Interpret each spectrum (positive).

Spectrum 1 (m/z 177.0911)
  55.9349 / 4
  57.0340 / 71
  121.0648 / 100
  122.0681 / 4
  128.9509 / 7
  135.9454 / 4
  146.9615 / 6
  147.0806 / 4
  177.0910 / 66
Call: The ion is C11H13O2+. It comes off at 117 s.
Peaks: m/z 57.0340 C3H5O+ loss of C8H8O; m/z 121.0648 C8H9O+ loss of C3H4O; m/z 147.0806 C10H11O+ loss of CH2O; m/z 177.0910 precursor

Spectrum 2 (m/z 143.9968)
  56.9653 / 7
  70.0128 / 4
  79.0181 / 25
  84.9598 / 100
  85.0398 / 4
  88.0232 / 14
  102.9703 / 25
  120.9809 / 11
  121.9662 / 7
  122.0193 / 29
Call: Not annotated. It comes off at 117 s.

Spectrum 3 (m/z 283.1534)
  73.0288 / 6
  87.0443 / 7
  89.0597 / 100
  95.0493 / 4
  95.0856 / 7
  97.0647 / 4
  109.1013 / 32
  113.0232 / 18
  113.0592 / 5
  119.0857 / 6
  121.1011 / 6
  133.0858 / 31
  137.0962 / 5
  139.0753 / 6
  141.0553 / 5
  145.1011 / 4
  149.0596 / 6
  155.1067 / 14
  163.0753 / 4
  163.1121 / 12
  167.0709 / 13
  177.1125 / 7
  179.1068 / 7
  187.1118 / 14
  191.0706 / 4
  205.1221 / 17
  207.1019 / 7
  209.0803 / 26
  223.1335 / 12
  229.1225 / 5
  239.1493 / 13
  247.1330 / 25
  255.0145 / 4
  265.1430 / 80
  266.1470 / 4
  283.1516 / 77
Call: The ion is C15H23O5+. It comes off at 122 s.
Peaks: m/z 73.0288 C3H5O2+; m/z 87.0443 C4H7O2+ loss of C11H16O3; m/z 89.0597 C4H9O2+ loss of C11H14O3; m/z 95.0856 C7H11+ loss of C8H12O5; m/z 97.0647 C6H9O+ loss of C9H14O4; m/z 109.1013 C8H13+ loss of C7H10O5; m/z 113.0232 C5H5O3+ loss of C10H18O2; m/z 113.0592 C6H9O2+ loss of C9H14O3; m/z 119.0857 C9H11+ loss of C6H12O5; m/z 121.1011 C9H13+ loss of C6H10O5; m/z 133.0858 C6H13O3+ loss of C9H10O2; m/z 137.0962 C9H13O+ loss of C6H10O4; m/z 139.0753 C8H11O2+ loss of C7H12O3; m/z 141.0553 C7H9O3+ loss of C8H14O2; m/z 145.1011 C11H13+ loss of C4H10O5; m/z 149.0596 C9H9O2+ loss of C6H14O3; m/z 155.1067 C9H15O2+ loss of C6H8O3; m/z 163.0753 C10H11O2+ loss of C5H12O3; m/z 163.1121 C11H15O+ loss of C4H8O4; m/z 167.0709 C9H11O3+ loss of C6H12O2; m/z 177.1125 C8H17O4+ loss of C7H6O; m/z 179.1068 C11H15O2+ loss of C4H8O3; m/z 187.1118 C13H15O+ loss of C2H8O4; m/z 205.1221 C13H17O2+ loss of C2H6O3; m/z 207.1019 C12H15O3+ loss of C3H8O2; m/z 209.0803 C11H13O4+ loss of C4H10O; m/z 223.1335 C13H19O3+ loss of C2H4O2; m/z 229.1225 C15H17O2+ loss of 3 H2O; m/z 247.1330 C15H19O3+ loss of 2 H2O; m/z 265.1430 C15H21O4+ loss of H2O; m/z 283.1516 precursor

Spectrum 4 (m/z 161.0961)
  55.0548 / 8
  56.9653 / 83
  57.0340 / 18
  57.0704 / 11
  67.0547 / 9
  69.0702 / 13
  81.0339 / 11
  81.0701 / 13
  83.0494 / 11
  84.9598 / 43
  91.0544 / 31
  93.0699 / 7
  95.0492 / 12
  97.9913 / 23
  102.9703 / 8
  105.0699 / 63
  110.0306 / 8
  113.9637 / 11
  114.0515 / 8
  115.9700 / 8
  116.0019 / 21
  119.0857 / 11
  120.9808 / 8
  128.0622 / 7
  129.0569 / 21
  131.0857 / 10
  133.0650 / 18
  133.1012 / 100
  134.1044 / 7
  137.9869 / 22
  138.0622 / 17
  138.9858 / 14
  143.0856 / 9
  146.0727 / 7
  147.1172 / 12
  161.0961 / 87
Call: The ion is C11H13O+. Possibly formed in the source. It comes off at 123 s.
Peaks: m/z 55.0548 C4H7+ loss of C7H6O; m/z 57.0340 C3H5O+ loss of C8H8; m/z 57.0704 C4H9+ loss of C7H4O; m/z 67.0547 C5H7+ loss of C6H6O; m/z 69.0702 C5H9+ loss of C6H4O; m/z 81.0339 C5H5O+ loss of C6H8; m/z 81.0701 C6H9+ loss of C5H4O; m/z 83.0494 C5H7O+ loss of C6H6; m/z 91.0544 C7H7+ loss of C4H6O; m/z 93.0699 C7H9+ loss of C4H4O; m/z 95.0492 C6H7O+ loss of C5H6; m/z 105.0699 C8H9+ loss of C3H4O; m/z 119.0857 C9H11+ loss of C2H2O; m/z 131.0857 C10H11+ loss of CH2O; m/z 133.0650 C9H9O+ loss of C2H4; m/z 133.1012 C10H13+ loss of CO; m/z 143.0856 C11H11+ loss of H2O; m/z 161.0961 precursor

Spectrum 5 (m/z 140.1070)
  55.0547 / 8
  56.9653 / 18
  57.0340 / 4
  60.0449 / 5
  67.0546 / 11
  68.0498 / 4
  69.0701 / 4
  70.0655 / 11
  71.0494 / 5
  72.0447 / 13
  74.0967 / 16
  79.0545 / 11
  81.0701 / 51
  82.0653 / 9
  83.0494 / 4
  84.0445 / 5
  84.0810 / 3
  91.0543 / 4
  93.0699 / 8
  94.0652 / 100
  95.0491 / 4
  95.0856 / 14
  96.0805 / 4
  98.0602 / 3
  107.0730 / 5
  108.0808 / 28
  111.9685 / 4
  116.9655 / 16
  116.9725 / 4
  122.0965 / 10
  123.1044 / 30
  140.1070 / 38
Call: The ion is C8H14NO+. It comes off at 125 s.
Peaks: m/z 55.0547 C4H7+ loss of C4H7NO; m/z 60.0449 C2H6NO+ loss of C6H8; m/z 67.0546 C5H7+ loss of C3H7NO; m/z 70.0655 C4H8N+ loss of C4H6O; m/z 71.0494 C4H7O+ loss of C4H7N; m/z 72.0447 C3H6NO+ loss of C5H8; m/z 74.0967 C4H12N+ loss of C4H2O; m/z 79.0545 C6H7+ loss of C2H7NO; m/z 81.0701 C6H9+ loss of C2H5NO; m/z 82.0653 C5H8N+ loss of C3H6O; m/z 83.0494 C5H7O+ loss of C3H7N; m/z 84.0445 C4H6NO+ loss of C4H8; m/z 93.0699 C7H9+ loss of CH5NO; m/z 94.0652 C6H8N+ loss of C2H6O; m/z 95.0856 C7H11+ loss of CH3NO; m/z 108.0808 C7H10N+ loss of CH4O; m/z 122.0965 C8H12N+ loss of H2O; m/z 140.1070 precursor

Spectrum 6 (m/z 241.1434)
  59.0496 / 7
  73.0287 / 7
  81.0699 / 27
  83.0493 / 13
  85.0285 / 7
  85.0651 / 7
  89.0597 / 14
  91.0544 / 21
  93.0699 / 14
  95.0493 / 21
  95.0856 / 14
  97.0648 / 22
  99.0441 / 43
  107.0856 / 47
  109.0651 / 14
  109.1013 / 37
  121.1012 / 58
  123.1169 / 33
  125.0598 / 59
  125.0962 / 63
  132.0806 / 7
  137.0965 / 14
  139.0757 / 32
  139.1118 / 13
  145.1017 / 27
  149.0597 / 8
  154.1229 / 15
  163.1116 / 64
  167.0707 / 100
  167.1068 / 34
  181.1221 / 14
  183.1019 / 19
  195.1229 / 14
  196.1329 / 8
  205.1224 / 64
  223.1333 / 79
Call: No annotation. It comes off at 128 s.

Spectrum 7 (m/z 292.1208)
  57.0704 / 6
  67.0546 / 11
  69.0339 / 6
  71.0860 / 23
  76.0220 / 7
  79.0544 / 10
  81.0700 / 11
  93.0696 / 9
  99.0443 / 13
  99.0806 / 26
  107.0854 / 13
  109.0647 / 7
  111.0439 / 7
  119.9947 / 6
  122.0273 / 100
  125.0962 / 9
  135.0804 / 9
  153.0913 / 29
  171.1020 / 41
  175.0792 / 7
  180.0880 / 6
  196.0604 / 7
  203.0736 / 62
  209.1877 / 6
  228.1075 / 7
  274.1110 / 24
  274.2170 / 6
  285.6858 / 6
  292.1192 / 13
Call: C12H22NO5S+; most likely C12H21NO5S as [M+H]+. No structure assigned. Class: Carboxylic acids and derivatives. It comes off at 129 s.
Peaks: m/z 57.0704 C4H9+; m/z 67.0546 C5H7+; m/z 69.0339 C4H5O+; m/z 71.0860 C5H11+; m/z 76.0220 C2H6NS+; m/z 79.0544 C6H7+; m/z 81.0700 C6H9+; m/z 93.0696 C7H9+ loss of C5H13NO5S; m/z 99.0443 C5H7O2+ loss of C7H15NO3S; m/z 99.0806 C6H11O+ loss of C6H11NO4S; m/z 107.0854 C8H11+ loss of C4H11NO5S; m/z 109.0647 C7H9O+ loss of C5H13NO4S; m/z 111.0439 C6H7O2+ loss of C6H15NO3S; m/z 122.0273 C3H8NO2S+ loss of C9H14O3; m/z 125.0962 C8H13O+ loss of C4H9NO4S; m/z 135.0804 C9H11O+ loss of C3H11NO4S; m/z 153.0913 C9H13O2+ loss of C3H9NO3S; m/z 171.1020 C9H15O3+ loss of C3H7NO2S; m/z 175.0792 C8H15O2S+ loss of C4H7NO3; m/z 196.0604 C9H10NO4+ loss of C3H12OS; m/z 203.0736 C9H15O3S+ loss of C3H7NO2; m/z 274.1110 C12H20NO4S+ loss of H2O; m/z 292.1192 precursor

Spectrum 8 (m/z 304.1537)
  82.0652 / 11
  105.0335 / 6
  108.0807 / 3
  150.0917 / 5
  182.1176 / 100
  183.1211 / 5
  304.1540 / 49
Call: Cocaine, C17H21NO4, [M+H]+, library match (level 2). SMILES COC(=O)C1C(OC(=O)c2ccccc2)CC2CCC1N2C. It comes off at 136 s.
Peaks: m/z 82.0652 C5H8N+; m/z 105.0335 C7H5O+ benzoyl; m/z 108.0807 C7H10N+ loss of C10H12O4; m/z 150.0917 C9H12NO+ loss of C8H10O3; m/z 182.1176 C10H16NO2+ (piece *C1CC2CCC(C1C(=O)OC)N2C); m/z 304.1540 precursor

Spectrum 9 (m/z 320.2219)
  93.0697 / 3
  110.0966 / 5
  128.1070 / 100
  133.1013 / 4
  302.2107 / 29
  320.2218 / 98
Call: The ion is C19H30NO3+. It comes off at 138 s.
Peaks: m/z 110.0966 C7H12N+; m/z 128.1070 C7H14NO+ loss of C12H16O2; m/z 133.1013 C10H13+ loss of C9H17NO3; m/z 302.2107 C19H28NO2+ loss of H2O; m/z 320.2218 precursor

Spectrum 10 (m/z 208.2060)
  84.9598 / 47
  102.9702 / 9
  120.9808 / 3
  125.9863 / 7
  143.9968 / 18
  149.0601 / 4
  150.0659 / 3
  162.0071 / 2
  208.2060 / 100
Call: Not annotated. It comes off at 139 s.

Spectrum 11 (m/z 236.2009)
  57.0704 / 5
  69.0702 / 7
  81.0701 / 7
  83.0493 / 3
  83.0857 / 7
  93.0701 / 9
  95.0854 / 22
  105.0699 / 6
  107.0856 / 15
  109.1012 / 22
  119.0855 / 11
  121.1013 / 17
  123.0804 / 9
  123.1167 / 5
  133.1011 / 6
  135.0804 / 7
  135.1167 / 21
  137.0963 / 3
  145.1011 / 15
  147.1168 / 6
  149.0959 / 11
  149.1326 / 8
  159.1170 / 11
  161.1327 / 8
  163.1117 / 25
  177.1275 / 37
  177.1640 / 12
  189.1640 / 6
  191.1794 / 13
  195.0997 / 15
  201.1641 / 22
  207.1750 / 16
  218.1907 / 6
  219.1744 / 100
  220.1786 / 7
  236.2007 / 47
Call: The ion is C15H26NO+. It comes off at 142 s.
Peaks: m/z 57.0704 C4H9+ loss of C11H17NO; m/z 69.0702 C5H9+ loss of C10H17NO; m/z 81.0701 C6H9+ loss of C9H17NO; m/z 83.0857 C6H11+ loss of C9H15NO; m/z 93.0701 C7H9+ loss of C8H17NO; m/z 95.0854 C7H11+ loss of C8H15NO; m/z 105.0699 C8H9+ loss of C7H17NO; m/z 107.0856 C8H11+ loss of C7H15NO; m/z 109.1012 C8H13+ loss of C7H13NO; m/z 119.0855 C9H11+ loss of C6H15NO; m/z 121.1013 C9H13+ loss of C6H13NO; m/z 123.0804 C8H11O+ loss of C7H15N; m/z 123.1167 C9H15+ loss of C6H11NO; m/z 133.1011 C10H13+ loss of C5H13NO; m/z 135.0804 C9H11O+ loss of C6H15N; m/z 135.1167 C10H15+ loss of C5H11NO; m/z 147.1168 C11H15+ loss of C4H11NO; m/z 149.0959 C10H13O+ loss of C5H13N; m/z 149.1326 C11H17+ loss of C4H9NO; m/z 159.1170 C12H15+ loss of C3H11NO; m/z 161.1327 C12H17+ loss of C3H9NO; m/z 163.1117 C11H15O+ loss of C4H11N; m/z 177.1275 C12H17O+ loss of C3H9N; m/z 177.1640 C13H21+ loss of C2H5NO; m/z 189.1640 C14H21+ loss of CH5NO; m/z 191.1794 C14H23+ loss of CH3NO; m/z 201.1641 C15H21+ loss of H2O + NH3; m/z 207.1750 C14H23O+ loss of CH3N; m/z 218.1907 C15H24N+ loss of H2O; m/z 219.1744 C15H23O+ loss of NH3; m/z 236.2007 precursor

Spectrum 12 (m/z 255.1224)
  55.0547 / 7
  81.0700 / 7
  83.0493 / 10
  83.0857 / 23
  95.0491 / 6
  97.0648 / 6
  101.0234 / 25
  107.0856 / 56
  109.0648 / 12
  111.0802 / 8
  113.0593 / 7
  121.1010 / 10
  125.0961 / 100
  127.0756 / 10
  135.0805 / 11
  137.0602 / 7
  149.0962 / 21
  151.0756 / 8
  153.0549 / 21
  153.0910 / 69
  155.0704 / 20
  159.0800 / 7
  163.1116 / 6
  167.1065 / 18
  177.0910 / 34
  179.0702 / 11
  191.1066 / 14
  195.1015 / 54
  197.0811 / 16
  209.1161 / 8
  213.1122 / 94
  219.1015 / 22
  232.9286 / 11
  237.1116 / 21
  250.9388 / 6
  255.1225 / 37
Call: C13H19O5+; most likely C13H18O5 as [M+H]+. No structure assigned. It comes off at 143 s.
Peaks: m/z 55.0547 C4H7+; m/z 81.0700 C6H9+ loss of C7H10O5; m/z 83.0493 C5H7O+ loss of C8H12O4; m/z 83.0857 C6H11+ loss of C7H8O5; m/z 95.0491 C6H7O+ loss of C7H12O4; m/z 97.0648 C6H9O+ loss of C7H10O4; m/z 101.0234 C4H5O3+ loss of C9H14O2; m/z 107.0856 C8H11+ loss of C5H8O5; m/z 109.0648 C7H9O+ loss of C6H10O4; m/z 111.0802 C7H11O+ loss of C6H8O4; m/z 113.0593 C6H9O2+ loss of C7H10O3; m/z 121.1010 C9H13+ loss of C4H6O5; m/z 125.0961 C8H13O+ loss of C5H6O4; m/z 127.0756 C7H11O2+ loss of C6H8O3; m/z 135.0805 C9H11O+ loss of C4H8O4; m/z 137.0602 C8H9O2+ loss of C5H10O3; m/z 149.0962 C10H13O+ loss of C3H6O4; m/z 151.0756 C9H11O2+ loss of C4H8O3; m/z 153.0549 C8H9O3+ loss of C5H10O2; m/z 153.0910 C9H13O2+ loss of C4H6O3; m/z 155.0704 C8H11O3+ loss of C5H8O2; m/z 159.0800 C11H11O+ loss of C2H8O4; m/z 163.1116 C11H15O+ loss of C2H4O4; m/z 167.1065 C10H15O2+ loss of C3H4O3; m/z 177.0910 C11H13O2+ loss of C2H6O3; m/z 179.0702 C10H11O3+ loss of C3H8O2; m/z 191.1066 C12H15O2+ loss of CH2O2 + H2O; m/z 195.1015 C11H15O3+ loss of C2H4O2; m/z 197.0811 C10H13O4+ loss of C3H6O; m/z 213.1122 C11H17O4+ loss of C2H2O; m/z 219.1015 C13H15O3+ loss of 2 H2O; m/z 237.1116 C13H17O4+ loss of H2O; m/z 255.1225 precursor

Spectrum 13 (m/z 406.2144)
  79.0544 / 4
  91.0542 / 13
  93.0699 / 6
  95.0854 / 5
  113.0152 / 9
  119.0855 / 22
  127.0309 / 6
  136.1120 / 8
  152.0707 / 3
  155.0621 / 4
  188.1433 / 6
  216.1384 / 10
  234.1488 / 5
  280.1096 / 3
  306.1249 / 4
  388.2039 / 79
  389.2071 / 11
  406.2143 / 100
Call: C23H33ClNO3+; most likely C23H32ClNO3 as [M+H]+. No structure assigned. It comes off at 143 s.
Peaks: m/z 79.0544 C6H7+; m/z 91.0542 C7H7+; m/z 93.0699 C7H9+; m/z 95.0854 C7H11+; m/z 113.0152 C6H6Cl+; m/z 119.0855 C9H11+; m/z 127.0309 C7H8Cl+; m/z 136.1120 C9H14N+; m/z 155.0621 C9H12Cl+; m/z 188.1433 C13H18N+; m/z 216.1384 C14H18NO+ loss of C9H15ClO2; m/z 234.1488 C14H20NO2+ loss of C9H13ClO; m/z 306.1249 C17H21ClNO2+ loss of C6H12O; m/z 388.2039 C23H31ClNO2+ loss of H2O; m/z 406.2143 precursor
Structure candidates for C23H32ClNO3 [M+H]+, most likely first: 19% halichlorine, CC1C=CC(O)C=C(Cl)CCOC(=O)C2=CCC3CCCC4(CCCC14)N3C2; 81% something else

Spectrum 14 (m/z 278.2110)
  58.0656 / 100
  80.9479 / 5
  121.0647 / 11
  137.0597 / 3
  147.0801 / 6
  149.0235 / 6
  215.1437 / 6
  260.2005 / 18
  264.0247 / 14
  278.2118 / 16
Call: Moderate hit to Venlafaxine, COc1ccc(C(CN(C)C)C2(O)CCCCC2)cc1; C17H27NO2 as [M+H]+. The formula is firmer than the structure. Ambiguous: Zenidolol (Cc1ccc(OCC(O)C(C)NC(C)C)c2c1CCC2) fits too. It comes off at 145 s.
Peaks: m/z 58.0656 C3H8N+; m/z 121.0647 C8H9O+ loss of C9H19NO; m/z 147.0801 C10H11O+ loss of C7H17NO; m/z 215.1437 C15H19O+ loss of C2H9NO; m/z 260.2005 C17H26NO+ loss of H2O; m/z 278.2118 precursor

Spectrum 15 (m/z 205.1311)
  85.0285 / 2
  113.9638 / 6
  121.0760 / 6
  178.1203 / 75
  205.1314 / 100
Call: The ion is C10H18N2NaO+. It comes off at 152 s.
Peaks: m/z 121.0760 C7H9N2+ loss of C3H9NaO; m/z 178.1203 C9H17NNaO+ loss of HCN; m/z 205.1314 precursor

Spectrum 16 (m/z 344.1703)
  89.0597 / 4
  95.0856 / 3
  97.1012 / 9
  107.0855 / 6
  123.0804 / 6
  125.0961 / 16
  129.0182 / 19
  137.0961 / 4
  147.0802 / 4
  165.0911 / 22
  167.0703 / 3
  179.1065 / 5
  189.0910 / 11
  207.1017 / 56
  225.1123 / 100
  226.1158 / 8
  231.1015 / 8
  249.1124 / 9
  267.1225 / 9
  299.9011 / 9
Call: C16H26NO7+; most likely C16H22O7 as [M+NH4]+. No structure assigned. It comes off at 152 s.
Peaks: m/z 97.1012 C7H13+; m/z 107.0855 C8H11+; m/z 123.0804 C8H11O+; m/z 125.0961 C8H13O+; m/z 129.0182 C5H5O4+; m/z 165.0911 C10H13O2+ loss of C6H13NO5; m/z 179.1065 C11H15O2+ loss of C5H11NO5; m/z 189.0910 C12H13O2+ loss of C4H13NO5; m/z 207.1017 C12H15O3+ loss of C4H11NO4; m/z 225.1123 C12H17O4+ loss of C4H9NO3; m/z 231.1015 C14H15O3+ loss of C2H11NO4; m/z 249.1124 C14H17O4+ loss of C2H9NO3; m/z 267.1225 C14H19O5+ loss of C2H7NO2

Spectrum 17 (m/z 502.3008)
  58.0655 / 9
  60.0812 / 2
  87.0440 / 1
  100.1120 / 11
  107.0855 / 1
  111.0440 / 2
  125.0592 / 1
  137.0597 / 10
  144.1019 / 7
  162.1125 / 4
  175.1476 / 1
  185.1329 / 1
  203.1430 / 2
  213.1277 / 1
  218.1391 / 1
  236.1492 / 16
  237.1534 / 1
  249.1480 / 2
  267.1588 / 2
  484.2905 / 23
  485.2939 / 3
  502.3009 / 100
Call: Tentative composition C25H44NO9+. It comes off at 152 s.
Peaks: m/z 58.0655 C3H8N+; m/z 60.0812 C3H10N+; m/z 100.1120 C6H14N+; m/z 107.0855 C8H11+; m/z 111.0440 C6H7O2+; m/z 137.0597 C8H9O2+; m/z 144.1019 C7H14NO2+; m/z 162.1125 C7H16NO3+; m/z 175.1476 C13H19+; m/z 203.1430 C14H19O+; m/z 213.1277 C15H17O+; m/z 218.1391 C10H20NO4+; m/z 236.1492 C10H22NO5+; m/z 249.1480 C15H21O3+; m/z 267.1588 C15H23O4+; m/z 484.2905 C25H42NO8+ loss of H2O; m/z 502.3009 precursor

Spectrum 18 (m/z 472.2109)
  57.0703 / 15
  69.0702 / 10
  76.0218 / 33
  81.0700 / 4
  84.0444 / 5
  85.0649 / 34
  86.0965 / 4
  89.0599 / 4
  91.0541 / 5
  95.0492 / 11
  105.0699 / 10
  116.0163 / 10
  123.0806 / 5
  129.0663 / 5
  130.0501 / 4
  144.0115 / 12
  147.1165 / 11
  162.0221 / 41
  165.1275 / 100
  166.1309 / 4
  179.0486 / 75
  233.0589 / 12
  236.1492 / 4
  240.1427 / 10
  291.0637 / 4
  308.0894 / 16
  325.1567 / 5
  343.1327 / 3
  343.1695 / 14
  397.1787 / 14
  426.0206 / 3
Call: C21H34N3O7S+; most likely C21H33N3O7S as [M+H]+. No structure assigned. Class: Carboxylic acids and derivatives. It comes off at 153 s.
Peaks: m/z 57.0703 C4H9+; m/z 69.0702 C5H9+; m/z 76.0218 C2H6NS+; m/z 84.0444 C4H6NO+; m/z 85.0649 C5H9O+; m/z 86.0965 C5H12N+; m/z 89.0599 C4H9O2+; m/z 91.0541 C7H7+; m/z 95.0492 C6H7O+; m/z 105.0699 C8H9+; m/z 116.0163 C4H6NOS+; m/z 123.0806 C8H11O+; m/z 129.0663 C5H9N2O2+; m/z 130.0501 C5H8NO3+; m/z 144.0115 C5H6NO2S+; m/z 147.1165 C11H15+; m/z 162.0221 C5H8NO3S+; m/z 165.1275 C11H17O+; m/z 240.1427 C13H22NOS+; m/z 308.0894 C15H16O7+•; m/z 325.1567 C16H25N2O3S+ loss of C5H9NO4; m/z 343.1695 C16H27N2O4S+ loss of C5H7NO3; m/z 397.1787 C19H29N2O5S+ loss of C2H5NO2

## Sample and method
Source given for the study: environmental samples
Acquired on: Q Exactive
Preparation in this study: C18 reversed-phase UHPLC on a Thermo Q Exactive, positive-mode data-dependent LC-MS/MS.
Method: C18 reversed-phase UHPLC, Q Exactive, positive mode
Title: EMP 500 Metabolomics
